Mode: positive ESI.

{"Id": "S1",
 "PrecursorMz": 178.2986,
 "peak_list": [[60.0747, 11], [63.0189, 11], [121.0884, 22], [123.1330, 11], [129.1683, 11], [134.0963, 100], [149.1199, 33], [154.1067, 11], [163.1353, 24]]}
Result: No confident match or formula. tR 17.8 min.

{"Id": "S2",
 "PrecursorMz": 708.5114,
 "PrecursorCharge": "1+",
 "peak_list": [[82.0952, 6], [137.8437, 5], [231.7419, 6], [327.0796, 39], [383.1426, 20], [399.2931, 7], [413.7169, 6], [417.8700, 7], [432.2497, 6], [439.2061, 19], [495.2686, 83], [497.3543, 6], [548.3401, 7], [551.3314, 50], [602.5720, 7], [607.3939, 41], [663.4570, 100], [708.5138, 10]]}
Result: Unassigned. tR 18.0 min.

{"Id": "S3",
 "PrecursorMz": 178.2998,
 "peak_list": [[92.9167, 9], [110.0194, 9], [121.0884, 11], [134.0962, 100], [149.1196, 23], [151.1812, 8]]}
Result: Unknown. tR 18.2 min.

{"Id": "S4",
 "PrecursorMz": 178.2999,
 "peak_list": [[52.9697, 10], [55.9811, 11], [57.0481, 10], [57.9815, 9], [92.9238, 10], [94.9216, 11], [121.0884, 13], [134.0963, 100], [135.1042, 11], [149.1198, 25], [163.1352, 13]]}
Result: No confident match or formula. tR 18.3 min.

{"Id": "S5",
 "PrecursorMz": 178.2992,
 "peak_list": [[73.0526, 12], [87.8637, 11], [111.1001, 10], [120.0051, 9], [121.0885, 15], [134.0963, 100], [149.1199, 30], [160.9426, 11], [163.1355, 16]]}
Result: No confident match or formula. tR 18.3 min.

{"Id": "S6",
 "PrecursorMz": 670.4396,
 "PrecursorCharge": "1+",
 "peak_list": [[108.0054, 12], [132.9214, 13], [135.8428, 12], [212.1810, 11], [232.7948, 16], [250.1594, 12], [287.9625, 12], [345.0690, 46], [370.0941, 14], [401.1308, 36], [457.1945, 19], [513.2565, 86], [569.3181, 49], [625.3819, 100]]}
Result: Not annotated. tR 18.3 min.

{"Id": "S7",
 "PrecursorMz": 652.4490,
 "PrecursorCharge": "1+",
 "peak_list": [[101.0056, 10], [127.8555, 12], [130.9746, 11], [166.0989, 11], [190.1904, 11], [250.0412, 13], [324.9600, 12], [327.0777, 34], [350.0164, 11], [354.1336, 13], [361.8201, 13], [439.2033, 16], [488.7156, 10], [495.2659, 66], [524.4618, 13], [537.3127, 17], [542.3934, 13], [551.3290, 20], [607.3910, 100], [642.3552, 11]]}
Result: Unassigned. tR 18.4 min.

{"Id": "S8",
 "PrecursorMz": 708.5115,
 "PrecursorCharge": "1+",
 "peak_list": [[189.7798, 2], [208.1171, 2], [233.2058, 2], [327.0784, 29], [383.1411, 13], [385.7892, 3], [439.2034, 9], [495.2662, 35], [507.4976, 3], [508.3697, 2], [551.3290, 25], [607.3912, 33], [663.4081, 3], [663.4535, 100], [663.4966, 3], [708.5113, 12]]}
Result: Not annotated. tR 18.5 min.

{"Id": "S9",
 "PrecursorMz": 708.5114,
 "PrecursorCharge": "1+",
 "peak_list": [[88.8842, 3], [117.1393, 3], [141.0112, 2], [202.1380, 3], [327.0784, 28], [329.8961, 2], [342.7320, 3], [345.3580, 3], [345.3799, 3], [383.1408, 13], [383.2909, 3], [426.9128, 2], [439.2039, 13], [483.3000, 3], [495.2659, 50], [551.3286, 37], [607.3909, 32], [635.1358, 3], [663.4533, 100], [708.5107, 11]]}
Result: Not annotated. tR 18.7 min.

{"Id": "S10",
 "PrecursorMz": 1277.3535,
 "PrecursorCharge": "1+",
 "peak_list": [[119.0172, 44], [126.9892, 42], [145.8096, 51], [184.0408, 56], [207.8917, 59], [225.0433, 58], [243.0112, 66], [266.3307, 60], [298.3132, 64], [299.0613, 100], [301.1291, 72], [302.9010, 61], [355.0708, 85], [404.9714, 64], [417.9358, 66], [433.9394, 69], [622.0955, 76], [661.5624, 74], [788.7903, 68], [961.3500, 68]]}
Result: Unknown. tR 18.9 min.

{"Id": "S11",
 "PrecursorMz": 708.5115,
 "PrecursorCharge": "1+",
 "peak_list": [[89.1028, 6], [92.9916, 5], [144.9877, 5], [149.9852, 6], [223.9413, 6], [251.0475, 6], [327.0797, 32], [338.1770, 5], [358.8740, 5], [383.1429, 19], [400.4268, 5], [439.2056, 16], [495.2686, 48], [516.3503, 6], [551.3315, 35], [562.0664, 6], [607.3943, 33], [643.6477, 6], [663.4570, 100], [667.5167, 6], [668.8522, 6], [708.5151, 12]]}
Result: No confident match or formula. tR 18.9 min.

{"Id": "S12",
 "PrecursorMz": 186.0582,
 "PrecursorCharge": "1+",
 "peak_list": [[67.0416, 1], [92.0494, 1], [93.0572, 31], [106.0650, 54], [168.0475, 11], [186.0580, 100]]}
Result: Likely formula C8H11NO2S ([M+H]+, ion C8H12NO2S+). Class: Pyridines and derivatives. tR 19.0 min.
Annotated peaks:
- 93.0572: C6H7N+•
- 106.0650: C7H8N+ (loss of CH4O2S)
- 168.0475: C8H10NOS+ (loss of H2O)
- 186.0580: precursor

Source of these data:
Species: Escherichia coli
Instrument: Orbitrap Fusion Lumos
Preparation in this study: Culture extracted with methanol-water (4:1); reverse phase C18 LC-MS/MS, positive electrospray, Orbitrap Fusion Lumos.
Sample: genotype: expressing Bifidobacterium bile salt hydrolase; strain: BL21(DE3); extract: methanol-water (4:1); material: bacterial culture; bile acid set: unconjugated (CD); method: C18 reverse phase, positive ESI, Orbitrap Fusion Lumos; treatment: cholic acid and deoxycholic acid
Study: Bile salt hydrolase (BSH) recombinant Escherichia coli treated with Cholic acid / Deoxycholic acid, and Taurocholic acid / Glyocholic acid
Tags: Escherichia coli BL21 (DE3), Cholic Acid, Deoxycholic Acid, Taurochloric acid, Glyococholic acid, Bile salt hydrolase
